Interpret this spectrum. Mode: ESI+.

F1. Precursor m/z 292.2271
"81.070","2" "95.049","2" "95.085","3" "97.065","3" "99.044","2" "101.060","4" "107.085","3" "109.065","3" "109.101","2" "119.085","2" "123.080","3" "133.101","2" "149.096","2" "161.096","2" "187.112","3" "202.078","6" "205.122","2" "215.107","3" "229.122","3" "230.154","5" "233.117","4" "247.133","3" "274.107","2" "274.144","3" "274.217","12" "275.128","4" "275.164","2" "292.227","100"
Fragments: 274.217 C18H28NO+, 230.154 C15H20NO+, 107.085 C8H11+, 101.060 C5H9O2+, 97.065 C6H9O+, 95.085 C7H11+. Composition C18H30NO2+; not identified further. Retention 6.0 min.

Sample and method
MS platform: Orbitrap Exploris 120
Preparation in this study: Positive mode LC-MS/MS on an Orbitrap Exploris 120, data-dependent MS2 acquisition.
Material: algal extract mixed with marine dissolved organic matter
Method: positive mode, MS2, Orbitrap Exploris 120
Title: DOM Interlab LCMS Study - Lab 19
Keywords: Marine DOM, Algal Extract, Interlab LCMS Study
MassIVE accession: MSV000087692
